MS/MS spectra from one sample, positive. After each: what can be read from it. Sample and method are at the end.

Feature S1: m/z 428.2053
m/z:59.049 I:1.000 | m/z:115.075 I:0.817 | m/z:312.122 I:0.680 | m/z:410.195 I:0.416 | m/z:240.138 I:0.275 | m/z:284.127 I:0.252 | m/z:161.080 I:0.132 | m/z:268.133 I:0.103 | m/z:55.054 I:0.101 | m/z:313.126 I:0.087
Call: The ion is C24H30NO6+. Retention 332 s.
Peak assignments: m/z 55.054 C4H7+ | m/z 59.049 C3H7O+ | m/z 115.075 C6H11O2+ | m/z 161.080 C7H13O4+ | m/z 240.138 C16H18NO+ | m/z 268.133 C17H18NO2+ | m/z 284.127 C17H18NO3+ | m/z 312.122 C18H18NO4+ | m/z 410.195 C24H28NO5+

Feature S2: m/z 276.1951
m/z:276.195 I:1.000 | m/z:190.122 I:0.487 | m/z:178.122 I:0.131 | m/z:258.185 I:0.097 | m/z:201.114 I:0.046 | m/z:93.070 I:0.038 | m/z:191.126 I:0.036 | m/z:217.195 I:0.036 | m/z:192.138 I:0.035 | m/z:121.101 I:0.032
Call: The ion is C17H26NO2+. Retention 333 s.
Peak assignments: m/z 93.070 C7H9+ | m/z 121.101 C9H13+ | m/z 178.122 C11H16NO+ | m/z 190.122 C12H16NO+ | m/z 192.138 C12H18NO+ | m/z 217.195 C16H25+ | m/z 258.185 C17H24NO+ | m/z 276.195 C17H26NO2+ (precursor)

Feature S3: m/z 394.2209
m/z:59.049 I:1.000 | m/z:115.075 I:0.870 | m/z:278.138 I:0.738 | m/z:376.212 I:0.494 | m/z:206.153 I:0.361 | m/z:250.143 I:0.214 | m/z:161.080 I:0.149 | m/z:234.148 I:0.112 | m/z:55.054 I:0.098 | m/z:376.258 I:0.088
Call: The ion is best explained as C21H32NO6+. Retention 334 s.
Peak assignments: m/z 55.054 C4H7+ | m/z 59.049 C3H7O+ | m/z 115.075 C6H11O2+ | m/z 161.080 C7H13O4+ | m/z 206.153 C13H20NO+ | m/z 234.148 C14H20NO2+ | m/z 250.143 C14H20NO3+ | m/z 278.138 C15H20NO4+ | m/z 376.212 C21H30NO5+

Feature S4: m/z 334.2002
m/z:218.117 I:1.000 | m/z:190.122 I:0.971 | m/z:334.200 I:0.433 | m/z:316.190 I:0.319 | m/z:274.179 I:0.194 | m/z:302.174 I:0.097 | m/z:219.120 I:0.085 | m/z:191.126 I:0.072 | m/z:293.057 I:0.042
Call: The ion is C19H28NO4+. Retention 334 s.
Peak assignments: m/z 190.122 C12H16NO+ | m/z 218.117 C13H16NO2+ | m/z 274.179 C17H24NO2+ | m/z 302.174 C18H24NO3+ | m/z 316.190 C19H26NO3+ | m/z 334.200 C19H28NO4+ (precursor)

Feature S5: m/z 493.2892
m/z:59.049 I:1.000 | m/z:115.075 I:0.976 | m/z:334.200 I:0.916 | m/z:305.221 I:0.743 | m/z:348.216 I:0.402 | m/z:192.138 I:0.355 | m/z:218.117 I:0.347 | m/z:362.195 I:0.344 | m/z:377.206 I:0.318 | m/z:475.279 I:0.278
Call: Best formula C26H40N2O7 as [M+H]+; not identified further. Retention 336 s.
Peak assignments: m/z 59.049 C3H7O+ | m/z 115.075 C6H11O2+ | m/z 192.138 C12H18NO+ | m/z 218.117 C13H16NO2+ | m/z 305.221 C18H29N2O2+ | m/z 334.200 C19H28NO4+ | m/z 348.216 C20H30NO4+ | m/z 362.195 C20H28NO5+ | m/z 377.206 C20H29N2O5+ | m/z 475.279 C26H39N2O6+

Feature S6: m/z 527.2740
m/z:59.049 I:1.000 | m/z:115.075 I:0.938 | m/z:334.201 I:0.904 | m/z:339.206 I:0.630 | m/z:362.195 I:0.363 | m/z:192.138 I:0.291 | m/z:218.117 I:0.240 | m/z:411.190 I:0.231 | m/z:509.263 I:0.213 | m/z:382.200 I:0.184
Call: C29H39N2O7+; most likely C29H38N2O7 as [M+H]+. No structure assigned. Retention 342 s.
Peak assignments: m/z 59.049 C3H7O+ | m/z 115.075 C6H11O2+ | m/z 192.138 C12H18NO+ | m/z 218.117 C13H16NO2+ | m/z 334.201 C19H28NO4+ | m/z 339.206 C21H27N2O2+ | m/z 362.195 C20H28NO5+ | m/z 382.200 C23H28NO4+ | m/z 411.190 C23H27N2O5+ | m/z 509.263 C29H37N2O6+

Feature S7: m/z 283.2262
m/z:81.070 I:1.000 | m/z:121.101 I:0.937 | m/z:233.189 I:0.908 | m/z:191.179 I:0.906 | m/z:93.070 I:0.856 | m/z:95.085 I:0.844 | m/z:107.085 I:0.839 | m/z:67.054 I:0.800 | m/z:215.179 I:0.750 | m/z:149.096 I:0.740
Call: The ion is C17H31O3+. Retention 343 s.
Peak assignments: m/z 67.054 C5H7+ | m/z 81.070 C6H9+ | m/z 93.070 C7H9+ | m/z 95.085 C7H11+ | m/z 107.085 C8H11+ | m/z 121.101 C9H13+ | m/z 149.096 C10H13O+ | m/z 191.179 C14H23+ | m/z 215.179 C16H23+ | m/z 233.189 C16H25O+

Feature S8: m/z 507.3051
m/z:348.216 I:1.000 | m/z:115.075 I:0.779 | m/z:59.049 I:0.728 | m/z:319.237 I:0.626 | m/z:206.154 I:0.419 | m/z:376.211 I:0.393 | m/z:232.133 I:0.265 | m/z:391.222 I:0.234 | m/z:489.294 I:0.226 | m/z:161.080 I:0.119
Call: C27H43N2O7+; most likely C27H42N2O7 as [M+H]+. No structure assigned. Likely class: Carboxylic acids and derivatives. Retention 350 s.
Peak assignments: m/z 59.049 C3H7O+ | m/z 115.075 C6H11O2+ | m/z 161.080 C7H13O4+ | m/z 206.154 C13H20NO+ | m/z 232.133 C14H18NO2+ | m/z 319.237 C19H31N2O2+ | m/z 348.216 C20H30NO4+ | m/z 376.211 C21H30NO5+ | m/z 391.222 C21H31N2O5+ | m/z 489.294 C27H41N2O6+

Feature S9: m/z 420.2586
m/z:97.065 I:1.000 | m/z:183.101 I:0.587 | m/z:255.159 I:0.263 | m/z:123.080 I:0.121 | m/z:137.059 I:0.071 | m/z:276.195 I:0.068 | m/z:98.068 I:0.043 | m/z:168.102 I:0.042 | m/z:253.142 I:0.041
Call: C20H38NO8+; most likely C20H34O8 as [M+NH4]+. No structure assigned. Retention 353 s.
Peak assignments: m/z 97.065 C6H9O+ | m/z 123.080 C8H11O+ | m/z 137.059 C8H9O2+ | m/z 168.102 C9H14NO2+ | m/z 183.101 C10H15O3+ | m/z 255.159 C14H23O4+ | m/z 276.195 C17H26NO2+

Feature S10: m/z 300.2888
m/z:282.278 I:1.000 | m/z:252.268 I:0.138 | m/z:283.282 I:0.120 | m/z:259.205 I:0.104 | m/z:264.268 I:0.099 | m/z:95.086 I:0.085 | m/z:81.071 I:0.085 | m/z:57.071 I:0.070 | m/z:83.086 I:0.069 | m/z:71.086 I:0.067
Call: C18H38NO2+; most likely C18H37NO2 as [M+H]+. No structure assigned. Retention 371 s.
Peak assignments: m/z 252.268 C17H34N+ | m/z 264.268 C18H34N+ | m/z 282.278 C18H36NO+

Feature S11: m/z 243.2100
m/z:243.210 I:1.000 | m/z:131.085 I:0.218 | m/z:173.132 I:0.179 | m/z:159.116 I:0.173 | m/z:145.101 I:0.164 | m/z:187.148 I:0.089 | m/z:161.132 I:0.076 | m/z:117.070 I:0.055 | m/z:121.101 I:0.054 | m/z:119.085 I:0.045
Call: The ion is C18H27+. Retention 390 s.
Peak assignments: m/z 117.070 C9H9+ | m/z 119.085 C9H11+ | m/z 121.101 C9H13+ | m/z 131.085 C10H11+ | m/z 145.101 C11H13+ | m/z 159.116 C12H15+ | m/z 161.132 C12H17+ | m/z 173.132 C13H17+ | m/z 187.148 C14H19+ | m/z 243.210 C18H27+ (precursor)

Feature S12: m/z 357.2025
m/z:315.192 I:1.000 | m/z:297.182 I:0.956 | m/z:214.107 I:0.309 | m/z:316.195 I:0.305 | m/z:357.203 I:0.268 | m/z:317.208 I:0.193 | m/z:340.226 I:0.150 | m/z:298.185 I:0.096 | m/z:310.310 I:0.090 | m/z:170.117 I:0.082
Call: C20H30NaO4+; most likely C20H30O4 as [M+Na]+. No structure assigned. Retention 402 s.
Peak assignments: m/z 297.182 C18H26NaO2+ | m/z 315.192 C18H28NaO3+ | m/z 357.203 C20H30NaO4+ (precursor)

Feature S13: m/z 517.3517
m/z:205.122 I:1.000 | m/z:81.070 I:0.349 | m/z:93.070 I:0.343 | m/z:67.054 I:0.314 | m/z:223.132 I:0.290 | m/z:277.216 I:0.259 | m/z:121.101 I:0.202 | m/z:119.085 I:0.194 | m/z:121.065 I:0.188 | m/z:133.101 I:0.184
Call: Best ion formula, uncertain: C31H49O6+. Retention 406 s.
Peak assignments: m/z 67.054 C5H7+ | m/z 81.070 C6H9+ | m/z 93.070 C7H9+ | m/z 119.085 C9H11+ | m/z 121.065 C8H9O+ | m/z 121.101 C9H13+ | m/z 133.101 C10H13+ | m/z 205.122 C13H17O2+ | m/z 223.132 C13H19O3+ | m/z 277.216 C18H29O2+

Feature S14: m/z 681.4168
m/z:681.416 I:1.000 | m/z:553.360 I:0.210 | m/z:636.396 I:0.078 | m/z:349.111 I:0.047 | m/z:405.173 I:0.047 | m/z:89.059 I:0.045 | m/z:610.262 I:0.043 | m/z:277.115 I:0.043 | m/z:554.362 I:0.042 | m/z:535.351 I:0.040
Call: C36H58N4NaO7+; most likely C36H58N4O7 as [M+Na]+. No structure assigned. Retention 423 s.
Possible structures for C36H58N4O7 [M+Na]+ (probability): 0.50 Fusaristatin A, C=C1NC(=O)C(C)C(CCC(C)C(=O)C=CC(C)=CCCC(C)CCCCCC)OC(=O)C(CCC(N)=O)NC(=O)C(C)CNC1=O | 0.50 something else
Peak assignments: m/z 349.111 C13H18N4NaO6+ | m/z 405.173 C17H26N4NaO6+ | m/z 636.396 C35H55N3NaO6+ | m/z 681.416 C36H58N4NaO7+ (precursor)

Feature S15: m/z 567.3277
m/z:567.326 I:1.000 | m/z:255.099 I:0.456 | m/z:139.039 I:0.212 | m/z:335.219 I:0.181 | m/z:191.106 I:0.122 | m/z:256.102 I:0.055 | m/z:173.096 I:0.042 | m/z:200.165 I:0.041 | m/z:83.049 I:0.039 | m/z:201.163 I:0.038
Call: C32H48NaO7+; most likely C32H48O7 as [M+Na]+. No structure assigned. Retention 432 s.
Peak assignments: m/z 83.049 C5H7O+ | m/z 139.039 C7H7O3+ | m/z 173.096 C12H13O+ | m/z 191.106 C12H15O2+ | m/z 201.163 C15H21+ | m/z 255.099 C14H16NaO3+ | m/z 335.219 C18H32NaO4+ | m/z 567.326 C32H48NaO7+ (precursor)

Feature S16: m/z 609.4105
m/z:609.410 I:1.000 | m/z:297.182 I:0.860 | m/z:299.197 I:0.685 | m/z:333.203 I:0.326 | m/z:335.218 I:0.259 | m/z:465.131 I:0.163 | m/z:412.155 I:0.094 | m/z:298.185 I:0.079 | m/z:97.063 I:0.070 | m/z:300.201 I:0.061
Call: Unassigned. Retention 485 s.

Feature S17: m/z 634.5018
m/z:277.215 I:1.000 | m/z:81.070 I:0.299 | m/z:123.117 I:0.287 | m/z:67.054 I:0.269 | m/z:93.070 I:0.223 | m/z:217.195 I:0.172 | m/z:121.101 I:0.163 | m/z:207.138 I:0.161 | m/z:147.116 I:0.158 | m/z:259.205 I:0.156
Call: C38H68NO6+; most likely C38H64O6 as [M+NH4]+. No structure assigned. Retention 505 s.
Peak assignments: m/z 67.054 C5H7+ | m/z 81.070 C6H9+ | m/z 93.070 C7H9+ | m/z 121.101 C9H13+ | m/z 123.117 C9H15+ | m/z 147.116 C11H15+ | m/z 207.138 C13H19O2+ | m/z 217.195 C16H25+ | m/z 259.205 C18H27O+ | m/z 277.215 C18H29O2+

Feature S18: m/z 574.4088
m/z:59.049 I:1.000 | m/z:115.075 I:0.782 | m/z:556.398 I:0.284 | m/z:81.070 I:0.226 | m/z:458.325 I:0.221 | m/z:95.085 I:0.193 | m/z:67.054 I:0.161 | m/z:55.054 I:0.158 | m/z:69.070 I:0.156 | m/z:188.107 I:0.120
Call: The ion is C34H56NO6+. Retention 509 s.
Peak assignments: m/z 55.054 C4H7+ | m/z 59.049 C3H7O+ | m/z 67.054 C5H7+ | m/z 69.070 C5H9+ | m/z 81.070 C6H9+ | m/z 95.085 C7H11+ | m/z 115.075 C6H11O2+ | m/z 188.107 C12H14NO+ | m/z 458.325 C28H44NO4+ | m/z 556.398 C34H54NO5+

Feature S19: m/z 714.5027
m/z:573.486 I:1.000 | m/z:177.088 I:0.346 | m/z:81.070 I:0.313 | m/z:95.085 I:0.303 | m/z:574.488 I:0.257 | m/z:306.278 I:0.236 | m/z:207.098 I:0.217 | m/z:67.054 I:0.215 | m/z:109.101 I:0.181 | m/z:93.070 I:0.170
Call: Level 3: PE 34:3 | C39H72NO8P | [M+H]+. Retention 523 s.
Peak assignments: m/z 67.054 C5H7+ | m/z 81.070 C6H9+ | m/z 93.070 C7H9+ | m/z 95.085 C7H11+ | m/z 109.101 C8H13+ | m/z 306.278 C20H36NO+ | m/z 573.486 C37H65O4+

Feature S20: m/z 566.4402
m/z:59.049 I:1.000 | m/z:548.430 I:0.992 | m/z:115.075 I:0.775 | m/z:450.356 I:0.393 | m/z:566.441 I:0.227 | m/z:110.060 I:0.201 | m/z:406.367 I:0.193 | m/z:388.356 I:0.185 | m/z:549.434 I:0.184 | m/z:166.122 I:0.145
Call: C33H60NO6+; most likely C33H59NO6 as [M+H]+. No structure assigned. Retention 535 s.
Peak assignments: m/z 59.049 C3H7O+ | m/z 110.060 C6H8NO+ | m/z 115.075 C6H11O2+ | m/z 166.122 C10H16NO+ | m/z 388.356 C26H46NO+ | m/z 406.367 C26H48NO2+ | m/z 450.356 C27H48NO4+ | m/z 548.430 C33H58NO5+ | m/z 566.441 C33H60NO6+ (precursor)

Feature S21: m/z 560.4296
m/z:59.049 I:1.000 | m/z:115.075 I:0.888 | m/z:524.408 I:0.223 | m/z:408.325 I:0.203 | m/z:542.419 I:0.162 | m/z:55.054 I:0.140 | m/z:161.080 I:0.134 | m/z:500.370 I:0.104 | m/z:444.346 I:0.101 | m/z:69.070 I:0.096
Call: The ion is C34H58NO5+. Retention 554 s.
Peak assignments: m/z 55.054 C4H7+ | m/z 59.049 C3H7O+ | m/z 69.070 C5H9+ | m/z 115.075 C6H11O2+ | m/z 161.080 C7H13O4+ | m/z 444.346 C28H46NO3+ | m/z 524.408 C34H54NO3+ | m/z 542.419 C34H56NO4+

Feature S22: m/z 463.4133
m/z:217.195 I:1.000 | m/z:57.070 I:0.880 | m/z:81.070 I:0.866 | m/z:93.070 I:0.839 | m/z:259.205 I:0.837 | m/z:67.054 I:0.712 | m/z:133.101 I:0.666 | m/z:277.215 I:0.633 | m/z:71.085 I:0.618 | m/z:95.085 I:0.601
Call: Best ion formula, uncertain: C30H55O3+. Retention 570 s.
Peak assignments: m/z 57.070 C4H9+ | m/z 67.054 C5H7+ | m/z 71.085 C5H11+ | m/z 81.070 C6H9+ | m/z 93.070 C7H9+ | m/z 95.085 C7H11+ | m/z 133.101 C10H13+ | m/z 217.195 C16H25+ | m/z 277.215 C18H29O2+

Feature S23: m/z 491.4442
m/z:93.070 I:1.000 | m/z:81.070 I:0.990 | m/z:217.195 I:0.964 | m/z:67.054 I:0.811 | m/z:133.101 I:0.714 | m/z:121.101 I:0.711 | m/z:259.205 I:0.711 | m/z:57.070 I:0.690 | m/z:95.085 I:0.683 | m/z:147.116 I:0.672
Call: C32H59O3+; most likely C32H58O3 as [M+H]+. No structure assigned. Retention 598 s.
Peak assignments: m/z 57.070 C4H9+ | m/z 67.054 C5H7+ | m/z 81.070 C6H9+ | m/z 93.070 C7H9+ | m/z 95.085 C7H11+ | m/z 121.101 C9H13+ | m/z 133.101 C10H13+ | m/z 147.116 C11H15+ | m/z 217.195 C16H25+ | m/z 259.205 C18H27O+

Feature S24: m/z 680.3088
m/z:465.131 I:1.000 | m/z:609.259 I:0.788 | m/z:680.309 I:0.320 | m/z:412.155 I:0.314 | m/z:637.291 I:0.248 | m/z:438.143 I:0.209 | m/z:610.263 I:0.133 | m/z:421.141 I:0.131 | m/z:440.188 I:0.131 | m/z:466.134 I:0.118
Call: No annotation. Retention 602 s.

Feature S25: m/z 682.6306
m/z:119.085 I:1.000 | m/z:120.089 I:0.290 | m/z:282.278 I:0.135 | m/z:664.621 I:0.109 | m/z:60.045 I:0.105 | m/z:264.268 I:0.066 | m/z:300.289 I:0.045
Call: C42H84NO5+; most likely C42H83NO5 as [M+H]+. No structure assigned. Likely class: Sphingolipids. Retention 617 s.
Peak assignments: m/z 60.045 C2H6NO+ | m/z 119.085 C9H11+ | m/z 264.268 C18H34N+ | m/z 282.278 C18H36NO+ | m/z 300.289 C18H38NO2+ | m/z 664.621 C42H82NO4+

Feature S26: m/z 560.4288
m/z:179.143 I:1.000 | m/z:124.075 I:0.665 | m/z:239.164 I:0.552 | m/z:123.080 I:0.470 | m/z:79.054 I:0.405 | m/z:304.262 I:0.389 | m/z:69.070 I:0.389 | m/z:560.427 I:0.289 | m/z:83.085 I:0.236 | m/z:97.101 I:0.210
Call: Formula only (level 4): ion C34H58NO5+; adduct uncertain. Retention 619 s.
Peak assignments: m/z 69.070 C5H9+ | m/z 79.054 C6H7+ | m/z 83.085 C6H11+ | m/z 97.101 C7H13+ | m/z 123.080 C8H11O+ | m/z 179.143 C12H19O+ | m/z 239.164 C14H23O3+ | m/z 304.262 C20H34NO+ | m/z 560.427 C34H58NO5+ (precursor)

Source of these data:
Organism: Alternaria
Instrument: Q Exactive
Study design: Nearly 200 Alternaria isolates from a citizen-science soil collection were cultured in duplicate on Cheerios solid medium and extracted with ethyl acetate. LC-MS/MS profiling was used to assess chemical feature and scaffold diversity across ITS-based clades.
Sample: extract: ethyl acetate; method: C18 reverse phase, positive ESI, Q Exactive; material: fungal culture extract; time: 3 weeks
Dataset: Chemical and Genetic Fungal Diversity
